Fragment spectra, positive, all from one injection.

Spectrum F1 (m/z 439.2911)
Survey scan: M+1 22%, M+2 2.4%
326.207[122] C16H28N3O4+; 229.155[192] C11H21N2O3+; 211.144[29]; 183.149[75] C10H19N2O+; 126.055[34]; 98.060[87] C5H8NO+; 86.096[170] C5H12N+; 70.065[1000] C4H8N+
-> Likely formula C22H38N4O5 ([M+H]+, ion C22H39N4O5+). Estimated probability 1.00. Observed at 65 s. Energy setting: 50.
Possible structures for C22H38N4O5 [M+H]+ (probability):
  CC(C)CC(N)C(=O)N1CCCC1C(=O)N1CCCC1C(=O)NC(CC(C)C)C(=O)O, p=4%
  CCC(C)C(NC(=O)C1CCCN1C(=O)C1CCCN1C(=O)C(N)CC(C)C)C(=O)O (in silico), p=4%
  CCC(C)C(N)C(=O)N1CCCC1C(=O)N1CCCC1C(=O)NC(C(=O)O)C(C)CC (in silico), p=3%
  CCC(C)C(N)C(=O)N1CCCC1C(=O)N1CCCC1C(=O)NC(CC(C)C)C(=O)O (in silico), p=3%
  something else, p=86%

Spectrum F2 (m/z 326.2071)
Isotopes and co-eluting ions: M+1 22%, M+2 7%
229.154[113] C11H21N2O3+ (loss of C5H7NO); 183.149[121] C10H19N2O+; 116.071[52] C5H10NO2+; 98.060[21]; 86.096[77] C5H12N+; 70.065[1000] C4H8N+
-> Likely formula C16H27N3O4 ([M+H]+, ion C16H28N3O4+). Estimated probability 0.99. Observed at 65 s. Energy setting: 50.
Possible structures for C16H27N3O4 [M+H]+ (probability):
  Pro-Ile-Pro, CCC(C)C(NC(=O)C1CCCN1)C(=O)N1CCCC1C(=O)O, p=16%
  Ile-Pro-Pro, CCC(C)C(N)C(=O)N1CCCC1C(=O)N1CCCC1C(=O)O, p=8%
  Pro-Leu-Pro, CC(C)CC(NC(=O)C1CCCN1)C(=O)N1CCCC1C(=O)O, p=7%
  something else, p=69%

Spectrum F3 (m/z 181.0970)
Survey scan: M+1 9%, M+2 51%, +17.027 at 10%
181.097[1000] C9H13N2O2+ (precursor); 163.122[24]; 163.085[17]; 153.138[14]; 153.102[129] C8H13N2O+ (loss of CO); 153.065[16]; 135.091[13]; 125.071[504] C6H9N2O+ (loss of C3H4O); 97.076[22] C5H9N2+ (loss of C4H4O2); 84.044[124] C4H6NO+ (loss of C5H7NO); 82.065[26] C5H8N+ (loss of C4H5NO2); 70.065[378] C4H8N+; 68.049[24] C4H6N+; 56.049[29] C3H6N+
-> Composition C9H13N2O2+; not identified further. Estimated probability 0.99. Observed at 65 s. Energy setting: 50.

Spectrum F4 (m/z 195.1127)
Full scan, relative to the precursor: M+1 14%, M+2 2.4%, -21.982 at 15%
195.113[640] C10H15N2O2+ (precursor); 98.060[567] C5H8NO+ (loss of C5H7NO); 70.065[1000] C4H8N+; 45.033[44] C2H5O+
-> Composition C10H15N2O2+; not identified further. Estimated probability 1.00. Observed at 66 s. Energy setting: 50.

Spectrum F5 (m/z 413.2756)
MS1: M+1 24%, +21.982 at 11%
199.144[63] C10H19N2O2+; 197.129[134] C10H17N2O2+; 171.150[63] C9H19N2O+; 169.133[322] C9H17N2O+; 120.081[23]; 116.071[43] C5H10NO2+; 86.097[23]; 72.081[436] C4H10N+; 70.065[1000] C4H8N+; 55.054[28]
-> Likely formula C20H36N4O5 ([M+H]+, ion C20H37N4O5+). Estimated probability 1.00. Observed at 66 s. Energy setting: 50.
Possible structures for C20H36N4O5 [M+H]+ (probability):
  CC(C)C(NC(=O)C(NC(=O)C(NC(=O)C1CCCN1)C(C)C)C(C)C)C(=O)O (in silico), p=20%
  something else, p=80%

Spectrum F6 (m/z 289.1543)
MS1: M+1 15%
289.154[78] C16H21N2O3+ (precursor); 243.149[106] C15H19N2O+ (loss of CH2O2); 192.102[430] C11H14NO2+ (loss of C5H7NO); 160.077[40]; 158.060[219] C10H8NO+; 146.096[430] C10H12N+; 144.102[31]; 132.081[34]; 132.045[50] C8H6NO+; 130.862[26]; 130.065[137] C9H8N+; 120.080[148] C8H10N+; 105.070[40]; 96.081[32]; 86.096[30]; 70.065[1000] C4H8N+
-> Likely formula C16H20N2O3 ([M+H]+, ion C16H21N2O3+). Class: Carboxylic acids and derivatives. Estimated probability 0.93. Observed at 66 s. Energy setting: 50.

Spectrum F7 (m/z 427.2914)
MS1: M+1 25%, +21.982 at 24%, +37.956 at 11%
420.336[28]; 227.922[26]; 215.139[295] C10H19N2O3+; 185.166[50] C10H21N2O+; 161.817[26]; 112.112[41] C7H14N+; 86.096[180] C5H12N+; 72.081[198] C4H10N+; 71.087[23]; 70.065[1000] C4H8N+; 63.998[29]; 52.922[23]
-> Likely formula C21H38N4O5 ([M+H]+, ion C21H39N4O5+). Class: Polypeptides. Estimated probability 0.97. Observed at 66 s. Energy setting: 50.
Possible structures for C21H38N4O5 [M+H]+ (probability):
  CC(C)CC(NC(=O)C(N)C(C)C)C(=O)N1CCCC1C(=O)NC(C(=O)O)C(C)C, p=15%
  CCC(C)C(NC(=O)C(N)C(C)C)C(=O)N1CCCC1C(=O)NC(C(=O)O)C(C)C (in silico), p=7%
  something else, p=78%

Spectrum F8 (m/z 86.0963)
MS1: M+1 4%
86.096[1000] C5H12N+ (precursor); 69.070[193] C5H9+ (loss of NH3); 69.033[18]; 58.065[16]; 57.057[44]; 44.049[487] C2H6N+ (loss of C3H6); 43.054[130] C3H7+ (loss of C2H5N); 42.034[22] C2H4N+ (loss of C3H8); 41.039[154] C3H5+ (loss of C2H7N)
-> Composition C5H12N+; not identified further. May be an in-source fragment. Estimated probability 1.00. Observed at 67 s. Energy setting: 50.

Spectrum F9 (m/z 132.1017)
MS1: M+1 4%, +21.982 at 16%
132.102[23] C6H14NO2+ (precursor); 86.096[1000] C5H12N+ (loss of CH2O2); 86.060[43]; 69.070[66] C5H9+ (loss of CH5NO2); 68.049[32]; 58.065[22]; 58.029[53]; 57.033[140]; 56.049[52]; 46.029[22]; 44.049[120] C2H6N+ (loss of C4H8O2); 43.054[43] C3H7+ (loss of C3H7NO2); 41.039[42] C3H5+ (loss of C3H9NO2)
-> Formula C6H13NO2, ion [M+H]+. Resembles Leucine (CC(C)CC(N)C(=O)O) but not peak for peak; possibly an isomer. Ambiguous: Norleucine (CCCCC(N)C(=O)O) fits too. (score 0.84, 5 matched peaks). Observed at 67 s. Energy setting: 50.

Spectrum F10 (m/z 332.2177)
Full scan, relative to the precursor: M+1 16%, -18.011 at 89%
240.269[245]; 187.144[142] C9H19N2O2+; 173.129[154] C8H17N2O2+; 142.122[28]; 128.107[31]; 101.071[39]; 91.054[1000] C7H7+; 87.056[21]; 86.096[418] C5H12N+; 74.060[99] C3H8NO+; 72.081[62] C4H10N+; 69.070[37]; 60.044[55] C2H6NO+; 58.065[407] C3H8N+; 56.049[35]
-> Likely formula C15H29N3O5 ([M+H]+, ion C15H30N3O5+). Estimated probability 0.97. Observed at 67 s. Energy setting: 50.
Possible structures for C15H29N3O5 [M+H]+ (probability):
  Ile-Thr-Val, CCC(C)C(N)C(=O)NC(C(=O)NC(C(=O)O)C(C)C)C(C)O, p=50%
  Leu-Thr-Val, CC(C)CC(N)C(=O)NC(C(=O)NC(C(=O)O)C(C)C)C(C)O, p=8%
  something else, p=42%

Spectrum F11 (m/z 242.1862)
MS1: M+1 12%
242.186[232] C12H24N3O2+ (precursor); 225.160[1000] C12H21N2O2+ (loss of NH3); 197.165[279] C11H21N2O+ (loss of CH3NO); 170.105[36]; 169.097[74] C8H13N2O2+ (loss of C4H11N); 152.143[184] C10H18N+ (loss of C2H6N2O2); 141.102[511] C7H13N2O+; 129.103[82] C6H13N2O+; 114.042[38]; 113.107[335] C6H13N2+; 113.034[145] C4H5N2O2+; 112.076[260] C6H10NO+; 96.081[85] C6H10N+; 86.096[534] C5H12N+; 85.040[320] C3H5N2O+; 84.081[727] C5H10N+; 84.044[35]; 73.039[45] C2H5N2O+; 71.069[77]; 70.065[210] C4H8N+; 69.070[154] C5H9+; 67.054[61] C5H7+
-> Likely formula C12H23N3O2 ([M+H]+, ion C12H24N3O2+). Estimated probability 0.73. Observed at 67 s. Energy setting: 50.
Possible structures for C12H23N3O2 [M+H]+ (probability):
  3-(4-aminobutyl)-6-(2-methylpropyl)piperazine-2,5-dione, CC(C)CC1NC(=O)C(CCCCN)NC1=O, p=34%
  3-(4-aminobutyl)-6-[(2S)-butan-2-yl]piperazine-2,5-dione, CCC(C)C1NC(=O)C(CCCCN)NC1=O (in silico), p=12%
  something else, p=54%

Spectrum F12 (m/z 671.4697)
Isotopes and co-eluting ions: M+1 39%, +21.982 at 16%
328.223[428] C17H26N7+; 228.200[202]; 211.143[399]; 197.128[491]; 183.149[449] C10H19N2O+; 169.133[923] C9H17N2O+; 104.969[211]; 86.096[1000] C5H12N+; 72.081[316] C4H10N+
-> C34H62ClF2N8O+ fits the precursor and fragments; [M+H]+ of C34H61ClF2N8O. Structure not assigned. Observed at 67 s. Energy setting: 50.

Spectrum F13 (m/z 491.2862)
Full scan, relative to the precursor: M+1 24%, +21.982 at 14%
477.826[24]; 279.135[62]; 235.145[31]; 229.154[193] C11H21N2O3+; 136.076[158] C8H10NO+; 130.150[23]; 91.054[24]; 86.097[74] C5H12N+; 72.081[71] C4H10N+; 70.065[1000] C4H8N+
-> Likely formula C25H38N4O6 ([M+H]+, ion C25H39N4O6+). Estimated probability 0.99. Observed at 67 s. Energy setting: 50.
Possible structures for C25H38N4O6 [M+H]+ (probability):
  CC(C)CC(NC(=O)C(N)C(C)C)C(=O)N1CCCC1C(=O)NC(Cc1ccc(O)cc1)C(=O)O (in silico), p=7%
  CCC(C)C(NC(=O)C(N)C(C)C)C(=O)N1CCCC1C(=O)NC(Cc1ccc(O)cc1)C(=O)O (in silico), p=5%
  something else, p=88%

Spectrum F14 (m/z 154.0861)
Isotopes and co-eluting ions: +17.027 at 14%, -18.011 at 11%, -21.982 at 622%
154.086[1000] C8H12NO2+ (precursor); 136.075[179] C8H10NO+ (loss of H2O); 126.091[36] C7H12NO+ (loss of CO); 126.055[49] C6H8NO2+ (loss of C2H4); 108.081[526] C7H10N+ (loss of CH2O2); 84.081[160] C5H10N+ (loss of C3H2O2); 82.065[33] C5H8N+ (loss of C3H4O2); 81.070[30] C6H9+ (loss of C2H3NO2); 79.931[28]; 70.065[29] C4H8N+ (loss of C4H4O2); 55.054[62] C4H7+ (loss of C4H5NO2)
-> Composition C8H12NO2+; not identified further. Estimated probability 1.00. Observed at 67 s. Energy setting: 50.
Possible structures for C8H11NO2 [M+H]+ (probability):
  3-pyrrolidin-1-yl-2H-furan-5-one, O=C1C=C(N2CCCC2)CO1, p=13%
  something else, p=87%

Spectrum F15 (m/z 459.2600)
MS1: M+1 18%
360.189[89]; 302.312[33]; 263.138[119]; 169.134[90] C9H17N2O+; 126.055[25]; 98.060[66] C5H8NO+; 86.097[38]; 72.081[131] C4H10N+; 70.065[1000] C4H8N+
-> Likely formula C24H34N4O5 ([M+H]+, ion C24H35N4O5+). Estimated probability 1.00. Observed at 67 s. Energy setting: 50.
Possible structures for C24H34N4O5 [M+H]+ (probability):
  CC(C)C(N)C(=O)N1CCCC1C(=O)N1CCCC1C(=O)NC(Cc1ccccc1)C(=O)O (in silico), p=22%
  something else, p=78%

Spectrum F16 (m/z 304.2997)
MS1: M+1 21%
304.299[290] C21H38N+ (precursor); 212.237[193] C14H30N+ (loss of C7H8); 91.054[1000] C7H7+; 58.065[381] C3H8N+
-> Composition C21H38N+; not identified further. Estimated probability 1.00. Observed at 67 s. Energy setting: 50.

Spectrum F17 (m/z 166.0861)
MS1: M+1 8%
120.081[1000] C8H10N+ (loss of CH2O2); 110.072[27]; 107.049[22] C7H7O+ (loss of C2H5NO); 103.054[139] C8H7+ (loss of CH5NO2); 93.070[29] C7H9+ (loss of C2H3NO2); 79.054[26] C6H7+ (loss of C3H5NO2)
-> [M+H]+, C9H11NO2, NC(Cc1ccccc1)C(=O)O, Phenylalanine [level 2]. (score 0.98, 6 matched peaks). Observed at 68 s. Energy setting: 50.

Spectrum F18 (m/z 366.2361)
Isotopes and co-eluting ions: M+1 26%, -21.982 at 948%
366.237[1000] C17H33N3NaO4+ (precursor); 275.236[50]; 267.168[737] C12H24N2NaO3+ (loss of C5H9NO); 253.153[285]; 164.069[64] C7H11NNaO2+; 154.084[131] C6H13NNaO2+; 140.842[58]; 140.069[176] C5H11NNaO2+; 88.873[49]; 86.097[69] C5H12N+; 53.920[52]
-> Likely formula C17H33N3O4 ([M+Na]+, ion C17H33N3NaO4+). Estimated probability 0.99. Observed at 68 s. Energy setting: 50.

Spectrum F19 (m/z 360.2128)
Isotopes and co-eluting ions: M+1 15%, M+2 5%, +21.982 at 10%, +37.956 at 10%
263.139[99] C14H19N2O3+ (loss of C2H11NO3); 217.133[34]; 215.140[62] C10H19N2O3+; 201.124[41] C9H17N2O3+; 201.103[58]; 197.129[59] C10H17N2O2+; 183.112[39]; 158.060[46] C10H8NO+; 153.102[50] C8H13N2O+; 129.066[38]; 120.081[62] C8H10N+; 118.086[27]; 116.071[30]; 104.053[46]; 102.055[65] C4H8NO2+; 98.060[22]; 86.096[449] C5H12N+; 84.044[169] C4H6NO+; 72.081[176] C4H10N+; 70.065[1000] C4H8N+; 69.070[27]; 56.049[46] C3H6N+
-> Likely formula C16H29N3O6 ([M+H]+, ion C16H30N3O6+). Estimated probability 0.93. Observed at 68 s. Energy setting: 50.

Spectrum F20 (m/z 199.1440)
199.145[72] C10H19N2O2+ (precursor); 181.097[122]; 163.087[115]; 153.138[113] C9H17N2+ (loss of CH2O2); 153.102[248] C8H13N2O+ (loss of C2H6O); 145.076[24]; 135.092[84] C8H11N2+ (loss of C2H8O2); 133.076[33]; 125.071[199] C6H9N2O+ (loss of C4H10O); 121.076[105] C7H9N2+ (loss of C3H10O2); 111.093[23]; 109.077[24]; 98.060[23]; 97.076[89] C5H9N2+; 86.096[1000] C5H12N+; 85.076[47] C4H9N2+; 84.044[36]; 72.081[996] C4H10N+; 70.065[608] C4H8N+; 69.070[114] C5H9+; 56.049[87] C3H6N+; 55.054[108] C4H7+
-> Composition C10H19N2O2+; not identified further. Estimated probability 1.00. Observed at 68 s. Energy setting: 50.
Possible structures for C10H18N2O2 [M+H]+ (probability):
  3,6-Diisopropylpiperazine-2,5-dione, CC(C)C1NC(=O)C(C(C)C)NC1=O, p=22%
  3-propan-2-yl-6-propylpiperazine-2,5-dione, CCCC1NC(=O)C(C(C)C)NC1=O, p=14%
  something else, p=64%

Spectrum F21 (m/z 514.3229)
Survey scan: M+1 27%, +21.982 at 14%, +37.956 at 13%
478.236[34]; 474.862[32]; 397.241[34]; 298.176[137] C14H24N3O4+; 199.144[47] C10H19N2O2+; 199.107[172] C9H15N2O3+; 197.129[64] C10H17N2O2+; 171.150[71]; 171.113[205] C8H15N2O2+; 169.133[164] C9H17N2O+; 98.060[43] C5H8NO+; 90.899[27]; 87.123[32]; 80.023[26]; 74.060[112] C3H8NO+; 72.081[724] C4H10N+; 70.065[1000] C4H8N+; 67.001[33]
-> Likely formula C24H43N5O7 ([M+H]+, ion C24H44N5O7+). Class: Polypeptides. Estimated probability 0.99. Observed at 68 s. Energy setting: 50.
Possible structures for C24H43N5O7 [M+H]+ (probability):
  CC(C)C(NC(=O)C(NC(=O)C(NC(=O)C1CCCN1C(=O)C(N)C(C)O)C(C)C)C(C)C)C(=O)O (in silico), p=22%
  something else, p=78%

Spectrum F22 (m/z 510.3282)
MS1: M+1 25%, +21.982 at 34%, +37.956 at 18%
454.351[28]; 298.284[29]; 213.147[37]; 213.123[546] C10H17N2O3+; 199.143[160] C10H19N2O2+; 197.130[38]; 183.223[32]; 171.150[152] C9H19N2O+; 169.135[32]; 116.071[224] C5H10NO2+; 72.081[510] C4H10N+; 70.065[1000] C4H8N+
-> Composition C25H44N5O6+; not identified further. Estimated probability 1.00. Observed at 68 s. Energy setting: 50.

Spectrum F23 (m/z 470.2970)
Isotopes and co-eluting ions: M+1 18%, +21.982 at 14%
274.847[56]; 270.907[69]; 254.152[108] C15H18N4+•; 155.082[682] C7H11N2O2+; 127.087[811] C6H11N2O+; 113.956[59]; 85.121[57]; 84.080[105] C5H10N+; 72.081[428] C4H10N+; 70.065[1000] C4H8N+
-> Likely formula C22H39N5O6 ([M+H]+, ion C22H40N5O6+). Class: Polypeptides. Estimated probability 0.99. Observed at 68 s. Energy setting: 50.
Possible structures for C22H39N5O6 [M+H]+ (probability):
  CC(C)C(NC(=O)C(NC(=O)C(NC(=O)C1CCCN1C(=O)CN)C(C)C)C(C)C)C(=O)O (in silico), p=21%
  something else, p=79%

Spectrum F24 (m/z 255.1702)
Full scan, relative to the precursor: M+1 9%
221.819[28]; 158.117[276] C8H16NO2+ (loss of C5H7NO); 112.112[127] C7H14N+; 102.055[30]; 95.013[26]; 86.096[67] C5H12N+; 70.065[1000] C4H8N+; 69.070[39]; 56.050[50] C3H6N+
-> Likely formula C13H22N2O3 ([M+H]+, ion C13H23N2O3+). Class: Carboxylic acids and derivatives. Estimated probability 0.77. Observed at 68 s. Energy setting: 50.

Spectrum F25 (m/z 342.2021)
211.144[27]; 183.149[214] C10H19N2O+; 86.096[190] C5H12N+; 72.081[29]; 70.065[1000] C4H8N+
-> Likely formula C16H27N3O5 ([M+H]+, ion C16H28N3O5+). Estimated probability 0.98. Observed at 69 s. Energy setting: 50.

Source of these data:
Source: Escherichia coli
Instrument: Thermo Orbitrap Exploris 240
Dose: 4x MIC
Strain: clinical isolate
Time: 0 h
Material: culture supernatant
Project: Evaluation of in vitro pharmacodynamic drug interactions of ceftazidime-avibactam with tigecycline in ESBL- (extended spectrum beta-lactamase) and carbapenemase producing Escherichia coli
